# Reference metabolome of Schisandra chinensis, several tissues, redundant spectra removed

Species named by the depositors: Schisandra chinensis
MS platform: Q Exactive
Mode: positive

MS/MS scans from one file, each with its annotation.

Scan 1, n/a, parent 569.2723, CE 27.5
- 569.2719:100 precursor
- 475.2456:14 C28H36NaO5+ loss of C2H6O4
- 493.2562:10 C28H38NaO6+ loss of C2H4O3
- 551.2620:8 C30H40NaO8+ loss of H2O
- 511.2698:2 C30H39O7+ loss of H3NaO2
- 476.2504:1
- 494.2595:1
- 105.0339:1 C7H5O+
- 447.2508:1 C27H36NaO4+
- 431.2552:1 C27H36NaO3+
- 552.2648:1
- 457.2366:1
Result: C30H42NaO9+; most likely C30H42O9 as [M+Na]+. No structure assigned.

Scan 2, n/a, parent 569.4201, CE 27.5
- 275.2005:100 C18H27O2+
- 91.0548:66 C7H7+
- 119.0858:65 C9H11+
- 93.0704:64 C7H9+
- 105.0703:64 C8H9+
- 67.0550:60 C5H7+
- 79.0549:59 C6H7+
- 81.0706:58 C6H9+
- 55.0551:52 C4H7+
- 133.1013:47 C10H13+
- 95.0860:42 C7H11+
- 145.1011:39 C11H13+
- 107.0859:39 C8H11+
- 83.0862:38 C6H11+
- 149.0961:35 C10H13O+
- 131.0857:34 C10H11+
- 121.1014:34 C9H13+
- 147.1169:34 C11H15+
- 163.1117:32 C11H15O+
- 95.0497:32 C6H7O+
- 69.0707:27 C5H9+
- 159.1171:26 C12H15+
- 277.2160:25 C18H29O2+
- 117.0702:25 C9H9+
- 109.1016:24 C8H13+
- 293.2108:21 C18H29O3+
- 135.1170:20 C10H15+
- 569.4205:17 precursor
- 107.0496:15 C7H7O+
- 161.1325:14 C12H17+
- 257.1898:14 C18H25O+
- 171.1169:14 C13H15+
- 223.1328:13 C13H19O3+
- 157.1011:13 C12H13+
- 173.1325:12 C13H17+
- 83.0497:12 C5H7O+
Result: The ion is C36H57O5+.

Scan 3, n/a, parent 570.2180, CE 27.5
- 147.0440:100 C9H7O2+
- 179.0703:33 C10H11O3+
- 119.0494:15 C8H7O+
- 167.0704:8 C9H11O3+
- 91.0547:7 C7H7+
- 85.0290:7 C4H5O2+
- 137.0598:6 C8H9O2+
- 107.0496:5 C7H7O+
- 135.0442:5 C8H7O2+
- 195.0652:5 C10H11O4+
Result: [M+NH4]+, C26H32O13, COc1cc(C2OCC3(O)C(c4ccc(O)c(OC)c4)OCC23O)ccc1OC1OC(CO)C(O)C(O)C1O, Prinsepiol-4-O-Beta-D-Glucopyranoside [level 2] Isomers are not excluded.

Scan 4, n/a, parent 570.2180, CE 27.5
- 147.0441:100 C9H7O2+
- 179.0703:33 C10H11O3+
- 119.0495:15 C8H7O+
- 167.0703:8 C9H11O3+
- 91.0548:5 C7H7+
- 137.0597:5 C8H9O2+
- 107.0496:4 C7H7O+
- 135.0442:4 C8H7O2+
Result: Prinsepiol-4-O-Beta-D-Glucopyranoside, C26H32O13, [M+NH4]+, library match (level 2). SMILES COc1cc(C2OCC3(O)C(c4ccc(OC5OC(CO)C(O)C(O)C5O)c(OC)c4)OCC23O)ccc1O Isomers are not excluded. Class: Lignan glycosides.

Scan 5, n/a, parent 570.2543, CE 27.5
- 249.1122:100 C14H17O4+
- 159.0805:10 C11H11O+
- 187.0754:8 C12H11O2+
- 131.0857:6 C10H11+
- 129.0700:6 C10H9+
- 204.0784:5
- 250.1155:5
- 189.0906:4 C12H13O2+
Result: C27H40NO12+; most likely C27H36O12 as [M+NH4]+. No structure assigned. Likely class: Lignan glycosides.
Possible structures for C27H36O12 [M+NH4]+ (probability): 0.23 Lyoniside, COc1cc(C2c3c(cc(OC)c(O)c3OC)CC(CO)C2COC2OCC(O)C(O)C2O)cc(OC)c1O; 0.06 COc1cc(C2c3c(cc(OC)c(O)c3OC)CC(COC3OCC(O)C(O)C3O)C2CO)cc(OC)c1O (in silico); 0.71 something else

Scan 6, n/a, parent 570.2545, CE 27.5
- 249.1123:100 C14H17O4+
- 147.0441:33 C9H7O2+
- 179.0704:12 C10H11O3+
- 159.0807:10 C11H11O+
- 187.0756:9 C12H11O2+
- 250.1158:6
- 131.0858:6 C10H11+
- 201.0551:5 C12H9O3+
- 119.0493:5 C8H7O+
- 85.0290:5 C4H5O2+
- 129.0701:5 C10H9+
- 204.0785:5
- 91.0548:4 C7H7+
- 189.0907:4 C12H13O2+
Result: C27H40NO12+; most likely C27H36O12 as [M+NH4]+. No structure assigned.
Possible structures for C27H36O12 [M+NH4]+ (probability): 0.22 Lyoniside, COc1cc(C2c3c(cc(OC)c(O)c3OC)CC(CO)C2COC2OCC(O)C(O)C2O)cc(OC)c1O; 0.06 COc1cc(C2c3c(cc(OC)c(O)c3OC)CC(COC3OCC(O)C(O)C3O)C2CO)cc(OC)c1O (in silico); 0.72 something else

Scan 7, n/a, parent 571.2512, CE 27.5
- 571.2543:100 precursor
- 509.2515:13 C28H38NaO7+ loss of CH2O3
- 491.2397:3 C28H36NaO6+ loss of CH4O4
- 69.0180:3
- 553.2386:3
- 510.2556:1
- 465.2601:1
- 473.2194:1
- 411.2169:1 C25H31O5+
- 469.2232:1 C27H33O7+
- 527.2637:1 C28H40NaO8+ loss of CO2
- 492.2490:1
Result: C29H40NaO10+; most likely C29H40O10 as [M+Na]+. No structure assigned.

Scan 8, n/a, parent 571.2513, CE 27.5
- 571.2509:100 precursor
- 525.2459:6 C28H38NaO8+ loss of CH2O2
- 509.2505:4 C28H38NaO7+ loss of CH2O3
- 497.2509:2 C27H38NaO7+ loss of C2H2O3
- 553.2413:2 C29H38NaO9+ loss of H2O
- 481.2120:1
- 69.0174:1
- 491.2399:1 C28H36NaO6+ loss of CH4O4
- 479.2379:1
- 527.2620:1 C28H40NaO8+ loss of CO2
- 473.2195:1
- 507.2349:1 C28H36NaO7+ loss of CH2O2 + H2O
- 453.2242:1 C25H34NaO6+
- 120.0187:1
- 149.0212:1 C6H6NaO3+
- 411.2145:1 C23H32NaO5+
- 526.2490:1
- 465.2622:1 C27H38NaO5+
- 495.2341:1
- 510.2519:1
Result: C29H40NaO10+; most likely C29H40O10 as [M+Na]+. No structure assigned.

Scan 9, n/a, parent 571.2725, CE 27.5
- 571.2731:100 precursor
- 335.0947:12 C11H20NaO10+
- 501.2321:4 C22H38NaO11+ loss of C4H6O
- 127.0386:3 C6H7O3+
- 439.2290:2
- 169.0474:2 C6H10NaO4+
- 333.0770:2
- 121.0287:1 C7H5O2+
- 275.0744:1 C9H16NaO8+
- 301.0892:1 C11H18NaO8+
- 369.1897:1 C17H30NaO7+
- 139.0390:1 C7H7O3+
- 141.0522:1 C5H10NaO3+
- 203.0531:1 C6H12NaO6+
- 105.0706:1 C8H9+
- 215.0527:1 C7H12NaO6+
- 229.0688:1 C8H14NaO6+
- 317.0859:1
- 411.1976:1
- 85.0291:1 C4H5O2+
- 137.0597:1 C8H9O2+
- 171.0264:1 C5H8NaO5+
- 173.0423:1 C5H10NaO5+
- 259.1670:1 C15H24NaO2+
- 277.1787:1 C15H26NaO3+
- 405.1386:1
Result: C26H44NaO12+; most likely C26H44O12 as [M+Na]+. No structure assigned.

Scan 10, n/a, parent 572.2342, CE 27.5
- 137.0599:100 C8H9O2+
- 147.0442:90 C9H7O2+
- 175.0755:50 C11H11O2+
- 203.0704:45 C12H11O3+
- 339.1228:43
- 309.1121:41 C19H17O4+
- 277.0864:29 C18H13O3+
- 85.0291:24 C4H5O2+
- 179.0705:23 C10H11O3+
- 119.0496:18 C8H7O+
- 321.1119:17
- 311.1280:16 C19H19O4+
- 357.1339:14
- 221.0805:12 C12H13O4+
- 249.0915:12 C17H13O2+
- 91.0549:12 C7H7+
- 191.0709:12 C11H11O3+
- 160.0521:11 C10H8O2+•
- 165.0547:10 C9H9O3+
- 97.0289:10 C5H5O2+
- 279.1021:10 C18H15O3+
- 297.1118:9 C18H17O4+
- 233.0801:9
- 271.0970:8 C16H15O4+
- 69.0343:8 C4H5O+
- 307.0960:8 C19H15O4+
- 122.0366:8
- 131.0495:8 C9H7O+
- 265.0864:8 C17H13O3+
- 219.0814:7 C16H11O+
- 161.0598:7 C10H9O2+
- 163.0757:7 C10H11O2+
- 149.0602:7 C9H9O2+
- 251.0915:7 C13H15O5+
- 289.0862:6 C19H13O3+
- 327.1232:6
Result: C26H38NO13+; most likely C26H34O13 as [M+NH4]+. No structure assigned. Likely class: Lignan glycosides.

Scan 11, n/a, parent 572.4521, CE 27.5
- 267.1591:100 C15H23O4+
- 313.2735:88 C19H37O3+
- 81.0342:82 C5H5O+
- 505.3889:66 C31H53O5+ loss of CH9NO2
- 57.0708:38 C4H9+
- 71.0863:33 C5H11+
- 67.0551:30 C5H7+
- 95.0860:30 C7H11+
- 81.0706:28 C6H9+
- 91.0548:24 C7H7+
- 193.1225:24 C12H17O2+
- 57.0344:21 C3H5O+
- 83.0861:19 C6H11+
- 79.0552:19 C6H7+
- 69.0707:18 C5H9+
- 95.0497:16 C6H7O+
- 105.0704:16 C8H9+
- 55.0551:14 C4H7+
- 85.1018:14 C6H13+
- 93.0705:14 C7H9+
- 119.0857:13 C9H11+
- 109.1015:12 C8H13+
- 129.0702:10 C10H9+
- 97.1017:8 C7H13+
- 131.0857:8 C10H11+
- 107.0498:8 C7H7O+
- 107.0861:8 C8H11+
- 314.2762:8
- 268.1616:8
- 506.3889:8
- 133.1014:7 C10H13+
- 121.1013:6 C9H13+
- 147.1172:6 C11H15+
- 83.0500:6 C5H7O+
- 157.1009:5 C12H13+
- 557.5611:5
Result: C32H62NO7+; most likely C32H58O7 as [M+NH4]+. No structure assigned.

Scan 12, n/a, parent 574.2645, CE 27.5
- 161.0598:100 C10H9O2+
- 137.0598:93 C8H9O2+
- 207.1012:75 C12H15O3+
- 189.0910:47 C12H13O2+
- 329.1380:39 C19H21O5+
- 151.0753:38 C9H11O2+
- 219.1012:38 C13H15O3+
- 175.0755:33 C11H11O2+
- 297.1118:31 C18H17O4+
- 91.0548:28 C7H7+
- 355.1543:23 C21H23O5+
- 253.0859:23 C16H13O3+
- 479.2042:21
- 119.0496:19 C8H7O+
- 161.0966:18 C11H13O+
- 279.1016:16 C18H15O3+
- 331.1534:16
- 147.0437:16 C9H7O2+
- 311.1277:14 C19H19O4+
- 149.0600:13 C9H9O2+
- 122.0361:11 C7H6O2+•
- 163.0750:11 C10H11O2+
- 95.0496:10 C6H7O+
- 165.0702:10 C13H9+
- 285.1127:10 C17H17O4+
- 367.1537:10 C22H23O5+
- 265.0873:10 C17H13O3+
- 107.0497:10 C7H7O+
- 129.0701:10 C10H9+
- 283.0972:9 C17H15O4+
- 85.0291:9 C4H5O2+
- 133.0498:9 C5H9O4+
- 174.0677:9
- 556.2160:9
- 162.0667:9
- 267.0996:9
Result: C30H40NO10+; most likely C30H36O10 as [M+NH4]+. No structure assigned.
Possible structures for C30H36O10 [M+NH4]+ (probability): 0.38 COc1cc(C(O)C(CO)Oc2ccc(C3Oc4c(OC)cc(CCCO)cc4C3CO)cc2OC)ccc1O; 0.62 something else

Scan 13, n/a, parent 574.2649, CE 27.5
- 137.0597:100 C8H9O2+
- 161.0598:82 C10H9O2+
- 207.1010:74 C12H15O3+
- 189.0906:53 C12H13O2+
- 151.0757:46 C9H11O2+
- 97.0290:41 C5H5O2+
- 85.0291:39 C4H5O2+
- 69.0343:36 C4H5O+
- 329.1376:33
- 115.0394:32 C5H7O3+
- 133.0495:32 C5H9O4+
- 219.1017:28 C13H15O3+
- 297.1116:28
- 331.1534:22
- 87.0446:21 C4H7O2+
- 161.0959:21 C11H13O+
- 265.0880:19
- 57.0343:18 C3H5O+
- 253.0865:18 C16H13O3+
- 355.1519:18
- 91.0549:16 C7H7+
- 107.0495:16 C7H7O+
- 175.0754:16 C11H11O2+
- 145.0495:16 C6H9O4+
- 119.0496:15 C8H7O+
- 95.0497:14 C6H7O+
- 479.2042:12
- 163.0751:12 C10H11O2+
- 147.0431:12
- 131.0490:11 C9H7O+
- 174.0676:11 C11H10O2+•
- 287.1271:11
- 195.1004:10
- 129.0698:10 C10H9+
- 277.0861:10 C18H13O3+
- 150.0770:9 C5H12NO4+
Result: C30H40NO10+; most likely C30H36O10 as [M+NH4]+. No structure assigned.
Possible structures for C30H36O10 [M+NH4]+ (probability): 0.38 COc1cc(C(O)C(CO)Oc2ccc(C3Oc4c(OC)cc(CCCO)cc4C3CO)cc2OC)ccc1O; 0.62 something else

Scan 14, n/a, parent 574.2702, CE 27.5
- 133.0496:100 C5H9O4+
- 115.0392:81 C5H7O3+
- 97.0288:76 C5H5O2+
- 69.0343:75 C4H5O+
- 85.0290:59 C4H5O2+
- 87.0446:41 C4H7O2+
- 57.0343:22 C3H5O+
- 229.0703:22 C10H13O6+
- 73.0291:17 C3H5O2+
- 127.0393:14 C6H7O3+
- 145.0496:11 C6H9O4+
- 157.0493:10 C7H9O4+
- 247.0812:9 C10H15O7+
- 265.0914:9 C10H17O8+
- 211.0598:6 C10H11O5+
- 81.0340:6 C5H5O+
- 55.0187:5 C3H3O+
- 163.0602:5 C6H11O5+
- 259.0817:5 C11H15O7+
- 99.0444:5 C5H7O2+
- 150.0762:5 C5H12NO4+
- 59.0498:5 C3H7O+
- 61.0290:4 C2H5O2+
Result: C23H44NO15+; most likely C23H40O15 as [M+NH4]+. No structure assigned.

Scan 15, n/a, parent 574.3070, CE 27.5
- 133.0497:100 C5H9O4+
- 115.0393:76 C5H7O3+
- 85.0291:75 C4H5O2+
- 97.0289:72 C5H5O2+
- 69.0343:67 C4H5O+
- 87.0447:42 C4H7O2+
- 145.0496:31 C6H9O4+
- 57.0344:22 C3H5O+
- 127.0390:18 C6H7O3+
- 163.0605:14 C6H11O5+
- 69.0837:13
- 229.0706:13 C10H13O6+
- 73.0293:11 C3H5O2+
- 259.0818:8 C11H15O7+
- 150.0764:8 C5H12NO4+
- 265.0919:8 C10H17O8+
- 295.1023:6 C11H19O9+
- 247.0814:5 C10H15O7+
- 109.0287:5 C6H5O2+
- 99.0445:5 C5H7O2+
- 55.0186:5 C3H3O+
- 157.0498:5 C7H9O4+
- 139.0390:5 C7H7O3+
- 211.0600:4 C10H11O5+
- 277.0938:4
Result: C24H48NO14+; most likely C24H44O14 as [M+NH4]+. No structure assigned. Likely class: Fatty Acyls.

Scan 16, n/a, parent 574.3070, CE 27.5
- 133.0497:100 C5H9O4+
- 115.0393:76 C5H7O3+
- 85.0291:75 C4H5O2+
- 97.0289:72 C5H5O2+
- 69.0343:67 C4H5O+
- 87.0447:42 C4H7O2+
- 145.0496:31 C6H9O4+
- 57.0344:22 C3H5O+
- 127.0390:18 C6H7O3+
- 163.0605:14 C6H11O5+
- 69.0837:13
- 229.0706:13 C10H13O6+
- 73.0293:11 C3H5O2+
- 259.0818:8 C11H15O7+
- 150.0764:8 C5H12NO4+
- 265.0919:8 C10H17O8+
- 295.1023:6 C11H19O9+
- 247.0814:5 C10H15O7+
- 109.0287:5 C6H5O2+
- 99.0445:5 C5H7O2+
- 55.0186:5 C3H3O+
- 157.0498:5 C7H9O4+
- 139.0390:5 C7H7O3+
- 211.0600:4 C10H11O5+
- 277.0938:4
Result: C24H48NO14+; most likely C24H44O14 as [M+NH4]+. No structure assigned.

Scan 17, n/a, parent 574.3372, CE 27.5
- 574.3380:100 precursor
- 109.1017:52 C8H13+
- 93.0705:47 C7H9+
- 119.0860:47 C9H11+
- 67.0550:46 C5H7+
- 105.0702:45 C8H9+
- 81.0706:42 C6H9+
- 95.0861:42 C7H11+
- 91.0548:38 C7H7+
- 193.0861:38 C11H13O3+
- 83.0497:35 C5H7O+
- 157.1015:30 C12H13+
- 171.1171:29 C13H15+
- 131.0857:29 C10H11+
- 79.0550:28 C6H7+
- 109.0652:27 C7H9O+
- 107.0856:25 C8H11+
- 133.1014:25 C10H13+
- 111.0808:25 C7H11O+
- 169.1010:24 C13H13+
- 111.0447:24 C6H7O2+
- 183.1169:23 C14H15+
- 145.1012:23 C11H13+
- 133.0647:23 C9H9O+
- 143.0854:22 C11H11+
- 195.1167:22 C15H15+
- 55.0551:22 C4H7+
- 475.2478:21 C30H35O5+ loss of C2H13NO3
- 147.1170:20 C11H15+
- 155.0854:20 C12H11+
- 181.1011:19 C14H13+
- 139.0752:19 C8H11O2+
- 161.0964:18 C11H13O+
- 197.1326:17 C15H17+
- 159.1170:17 C12H15+
- 493.2580:17 C30H37O6+ loss of C2H11NO2
Result: The ion is C32H48NO8+.
Possible structures for C32H44O8 [M+NH4]+ (probability): 0.14 Havanensin triacetate, CC(=O)OC1CC(OC(C)=O)C2(C)C(CC(OC(C)=O)C3(C)C2CCC2(C)C(c4ccoc4)CC4OC423)C1(C)C; 0.86 something else

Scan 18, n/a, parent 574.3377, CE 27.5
- 355.1538:100 C21H23O5+
- 356.1596:12
- 387.1800:10 C22H27O6+
- 295.1321:9
- 323.1276:9
- 280.1086:7
- 265.0852:6
- 87.0446:6 C4H7O2+
- 309.1120:5 C19H17O4+
- 249.0914:5 C17H13O2+
- 277.0855:4 C18H13O3+
- 293.0809:4 C18H13O4+
Result: C32H48NO8+; most likely C32H44O8 as [M+NH4]+. No structure assigned. Likely class: Tannins.
